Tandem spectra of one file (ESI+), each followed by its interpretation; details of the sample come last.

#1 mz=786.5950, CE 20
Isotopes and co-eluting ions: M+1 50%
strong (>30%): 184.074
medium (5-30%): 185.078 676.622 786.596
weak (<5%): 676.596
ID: Fragments are those of a phosphatidylcholine. Mass fits PC 36:2, C44H84NO8P, as [M+H]+. Observed at 274 s.

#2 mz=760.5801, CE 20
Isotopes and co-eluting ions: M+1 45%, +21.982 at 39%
strong (>30%): 184.075
medium (5-30%): 760.569
weak (<5%): 184.045 185.073 185.082 [C9H13O4+] 629.544 650.611 [C41H80NO4+ (CH3O4P lost)]
ID: [M+H]+ of PC 34:1, C42H82NO8P (rule-based lipid annotation). Observed at 274 s.

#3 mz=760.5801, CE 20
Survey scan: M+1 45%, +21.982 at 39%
strong (>30%): 184.074
medium (5-30%): 760.584 [C42H83NO8P+ precursor]
weak (<5%): 185.070 630.556 632.598 650.611 [C41H80NO4+ (CH3O4P lost)] 651.606
ID: [M+H]+ of PC 34:1, C42H82NO8P (rule-based lipid annotation). Observed at 275 s.

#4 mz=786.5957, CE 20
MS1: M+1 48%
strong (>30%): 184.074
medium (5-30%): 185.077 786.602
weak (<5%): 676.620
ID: [M+H]+ of PC 36:2, C44H84NO8P (rule-based lipid annotation). Observed at 275 s.

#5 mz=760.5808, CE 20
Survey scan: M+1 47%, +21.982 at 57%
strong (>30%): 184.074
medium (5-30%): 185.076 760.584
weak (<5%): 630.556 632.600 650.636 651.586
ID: Fragments are those of a phosphatidylcholine. Mass fits PC 34:1, C42H82NO8P, as [M+H]+. Observed at 276 s.

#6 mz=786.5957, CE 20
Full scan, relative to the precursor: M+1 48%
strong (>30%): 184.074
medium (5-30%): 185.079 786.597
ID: phosphatidylcholine; PC 36:2; C44H84NO8P; [M+H]+. Observed at 276 s.

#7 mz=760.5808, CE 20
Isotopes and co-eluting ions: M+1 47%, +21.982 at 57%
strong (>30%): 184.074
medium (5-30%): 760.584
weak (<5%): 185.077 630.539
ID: Fragments are those of a phosphatidylcholine. Mass fits PC 34:1, C42H82NO8P, as [M+H]+. Sum composition; the individual chains are not resolved. Observed at 276 s.

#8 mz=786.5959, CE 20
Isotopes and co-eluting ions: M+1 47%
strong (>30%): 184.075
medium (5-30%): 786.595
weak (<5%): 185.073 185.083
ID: phosphatidylcholine; PC 36:2; C44H84NO8P; [M+H]+. Observed at 277 s.

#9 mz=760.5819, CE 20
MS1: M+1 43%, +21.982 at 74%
strong (>30%): 184.074
medium (5-30%): 760.573
weak (<5%): 185.069 185.081 [C9H13O4+] 525.613 630.546
ID: [M+H]+ of PC 34:1, C42H82NO8P (rule-based lipid annotation). Observed at 277 s.

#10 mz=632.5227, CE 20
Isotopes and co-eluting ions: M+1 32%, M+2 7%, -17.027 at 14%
strong (>30%): 337.278 597.486 [C39H65O4+ (H2O + NH3 lost)]
medium (5-30%): 123.114 137.132 [C10H17+] 161.137 227.137 243.226 335.244 338.273 [C20H36NO3+] 598.501
ID: Ion formula C39H70NO5+; adduct and structure open. Observed at 277 s.

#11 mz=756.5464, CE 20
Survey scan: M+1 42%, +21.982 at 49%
strong (>30%): 184.074
medium (5-30%): 629.572 756.554 [C42H79NO8P+ precursor]
weak (<5%): 629.550 [C41H73O4+ (CH6NO4P lost)] 630.550
ID: Likely formula C42H78NO8P ([M+H]+, ion C42H79NO8P+). Class: Glycerophospholipids. Observed at 277 s.

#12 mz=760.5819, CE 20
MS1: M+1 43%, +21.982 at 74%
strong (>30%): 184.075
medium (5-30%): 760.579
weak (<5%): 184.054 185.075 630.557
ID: phosphatidylcholine; PC 34:1; C42H82NO8P; [M+H]+. Observed at 277 s.

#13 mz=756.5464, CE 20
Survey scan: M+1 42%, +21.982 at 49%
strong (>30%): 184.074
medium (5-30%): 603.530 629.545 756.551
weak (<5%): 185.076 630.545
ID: Likely formula C42H78NO8P ([M+H]+, ion C42H79NO8P+). Observed at 278 s.

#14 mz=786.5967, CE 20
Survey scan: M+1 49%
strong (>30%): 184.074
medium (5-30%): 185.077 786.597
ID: Ion formula C44H85NO8P+; adduct and structure open. Class: Glycerophospholipids. Observed at 278 s.

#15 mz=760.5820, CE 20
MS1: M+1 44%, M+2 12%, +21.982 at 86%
strong (>30%): 184.073 [C5H15NO4P+]
medium (5-30%): 185.075 760.578 [C42H83NO8P+ precursor]
ID: Lipid: PC 34:1 (C42H82NO8P, [M+H]+). Observed at 278 s.

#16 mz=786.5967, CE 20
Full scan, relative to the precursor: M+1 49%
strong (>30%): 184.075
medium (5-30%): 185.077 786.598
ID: Ion formula C44H85NO8P+; adduct and structure open. Class: Glycerophospholipids. Observed at 278 s.

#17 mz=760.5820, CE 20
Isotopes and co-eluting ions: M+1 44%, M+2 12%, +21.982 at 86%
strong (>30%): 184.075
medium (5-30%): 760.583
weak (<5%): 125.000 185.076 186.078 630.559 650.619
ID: phosphatidylcholine; PC 34:1; C42H82NO8P; [M+H]+. Observed at 279 s.

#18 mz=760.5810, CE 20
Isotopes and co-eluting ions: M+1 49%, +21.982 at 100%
strong (>30%): 184.073 [C5H15NO4P+]
medium (5-30%): 185.076 760.582 [C42H83NO8P+ precursor]
weak (<5%): 630.563
ID: phosphatidylcholine; PC 34:1; C42H82NO8P; [M+H]+. Sum composition; the individual chains are not resolved. Observed at 280 s.

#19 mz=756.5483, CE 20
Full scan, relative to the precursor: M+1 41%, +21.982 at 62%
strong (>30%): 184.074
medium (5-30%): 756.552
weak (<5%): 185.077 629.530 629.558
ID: Level 3: PC 34:3 | C42H78NO8P | [M+H]+. Only the total of carbons and double bonds is known. Observed at 280 s.

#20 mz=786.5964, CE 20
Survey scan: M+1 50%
strong (>30%): 184.074 [C5H15NO4P+]
medium (5-30%): 185.078 786.595 [C44H85NO8P+ precursor]
ID: Ion formula C44H85NO8P+; adduct and structure open. Observed at 280 s.

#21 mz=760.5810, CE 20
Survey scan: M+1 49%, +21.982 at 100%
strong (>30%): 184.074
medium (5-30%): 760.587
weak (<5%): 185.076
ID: Likely formula C42H82NO8P ([M+H]+, ion C42H83NO8P+). Observed at 280 s.

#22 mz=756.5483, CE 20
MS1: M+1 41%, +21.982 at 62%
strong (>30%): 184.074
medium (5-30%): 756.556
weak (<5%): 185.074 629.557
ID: Fragments are those of a phosphatidylcholine. Mass fits PC 34:3, C42H78NO8P, as [M+H]+. Observed at 280 s.

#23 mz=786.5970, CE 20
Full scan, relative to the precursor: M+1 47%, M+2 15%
strong (>30%): 184.073 [C5H15NO4P+]
medium (5-30%): 185.079 786.603 [C44H85NO8P+ precursor]
ID: Ion formula C44H85NO8P+; adduct and structure open. Observed at 281 s.

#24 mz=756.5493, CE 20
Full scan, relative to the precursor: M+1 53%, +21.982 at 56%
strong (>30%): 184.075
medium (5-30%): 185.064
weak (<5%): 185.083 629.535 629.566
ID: Lipid: PC 34:3 (C42H78NO8P, [M+H]+). Observed at 281 s.

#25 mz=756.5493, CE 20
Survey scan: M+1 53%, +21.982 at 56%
strong (>30%): 184.073 [C5H15NO4P+]
medium (5-30%): 756.546 [C42H79NO8P+ precursor]
weak (<5%): 185.079
ID: Lipid: PC 34:3 (C42H78NO8P, [M+H]+). Sum composition; the individual chains are not resolved. Observed at 281 s.

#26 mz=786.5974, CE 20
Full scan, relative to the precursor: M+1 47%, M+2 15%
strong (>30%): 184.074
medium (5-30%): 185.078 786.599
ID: Ion formula C44H85NO8P+; adduct and structure open. Class: Glycerophospholipids. Observed at 282 s.

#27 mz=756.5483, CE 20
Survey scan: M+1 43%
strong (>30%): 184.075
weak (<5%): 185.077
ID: phosphatidylcholine; PC 34:3; C42H78NO8P; [M+H]+. Observed at 282 s.

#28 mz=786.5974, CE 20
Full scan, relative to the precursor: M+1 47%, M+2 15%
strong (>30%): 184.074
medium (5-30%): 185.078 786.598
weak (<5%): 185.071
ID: Ion formula C44H85NO8P+; adduct and structure open. Class: Glycerophospholipids. Observed at 282 s.

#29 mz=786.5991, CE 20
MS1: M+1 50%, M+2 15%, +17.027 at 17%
strong (>30%): 184.074
medium (5-30%): 185.080 [C9H13O4+] 786.591
weak (<5%): 185.071
ID: phosphatidylcholine; PC 36:2; C44H84NO8P; [M+H]+. Observed at 283 s.

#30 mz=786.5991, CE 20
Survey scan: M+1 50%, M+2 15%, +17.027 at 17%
strong (>30%): 184.073 [C5H15NO4P+]
medium (5-30%): 786.604 [C44H85NO8P+ precursor]
weak (<5%): 185.077 186.081
ID: Ion formula C44H85NO8P+; adduct and structure open. Class: Glycerophospholipids. Observed at 284 s.

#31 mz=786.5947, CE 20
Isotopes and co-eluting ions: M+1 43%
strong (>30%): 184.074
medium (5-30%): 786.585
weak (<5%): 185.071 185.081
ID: Ion formula C44H85NO8P+; adduct and structure open. Class: Glycerophospholipids. Observed at 285 s.

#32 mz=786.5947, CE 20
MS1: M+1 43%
strong (>30%): 184.073 [C5H15NO4P+]
medium (5-30%): 786.600 [C44H85NO8P+ precursor]
weak (<5%): 185.071 185.084
ID: Ion formula C44H85NO8P+; adduct and structure open. Class: Glycerophospholipids. Observed at 285 s.

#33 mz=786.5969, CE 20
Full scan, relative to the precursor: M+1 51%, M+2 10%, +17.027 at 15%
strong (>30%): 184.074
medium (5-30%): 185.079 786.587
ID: PC 36:2, C44H84NO8P, [M+H]+; phosphatidylcholine by its class-specific fragments. Observed at 286 s.

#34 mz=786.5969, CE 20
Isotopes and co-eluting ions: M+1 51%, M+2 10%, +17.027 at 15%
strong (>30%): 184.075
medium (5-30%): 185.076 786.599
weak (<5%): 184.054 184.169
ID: [M+H]+ of PC 36:2, C44H84NO8P (rule-based lipid annotation). Observed at 286 s.

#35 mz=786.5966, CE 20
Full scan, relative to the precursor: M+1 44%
strong (>30%): 184.073 [C5H15NO4P+]
medium (5-30%): 185.073 786.594 [C44H85NO8P+ precursor]
weak (<5%): 727.981
ID: Fragments are those of a phosphatidylcholine. Mass fits PC 36:2, C44H84NO8P, as [M+H]+. Observed at 287 s.

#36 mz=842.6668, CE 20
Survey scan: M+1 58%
strong (>30%): 662.605 [C42H80NO4+ (C6H12O6 lost)] 663.610 [C46H79O2+ (C2H13NO8 lost)] 680.618 [C42H82NO5+ (C6H10O5 lost)] 681.617 [C46H81O3+ (C2H11NO7 lost)]
medium (5-30%): 262.254 [C18H32N+] 280.263 [C18H34NO+] 644.589 645.601 664.605 [C45H78NO2+ (C3H14O8 lost)] 682.617 [C45H80NO3+ (C3H12O7 lost)]
ID: Ion formula C48H92NO10+; adduct and structure open. Class: Sphingolipids. Observed at 288 s.

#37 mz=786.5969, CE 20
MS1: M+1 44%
strong (>30%): 184.073 [C5H15NO4P+]
medium (5-30%): 185.076 786.599 [C44H85NO8P+ precursor]
weak (<5%): 184.150 186.084
ID: [M+H]+ of PC 36:2, C44H84NO8P (rule-based lipid annotation). Observed at 289 s.

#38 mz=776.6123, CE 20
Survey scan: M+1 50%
strong (>30%): 184.074 664.621 665.625
medium (5-30%): 184.037 [C4H11NO5P+] 184.065 298.269 666.644 [C42H84NO4+ (CH3O4P lost)]
weak (<5%): 185.080 185.182 646.598
ID: phosphatidylcholine; PC 35:0; C43H86NO8P; [M+H]+. Sum composition; the individual chains are not resolved. Observed at 289 s.

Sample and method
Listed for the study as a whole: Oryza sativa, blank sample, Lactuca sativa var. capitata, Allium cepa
Mass spectrometer: Waters Xevo G2 Q-Tof
Sample metadata: organism: Eutrema japonicum; tissue: leaf, stem
Title: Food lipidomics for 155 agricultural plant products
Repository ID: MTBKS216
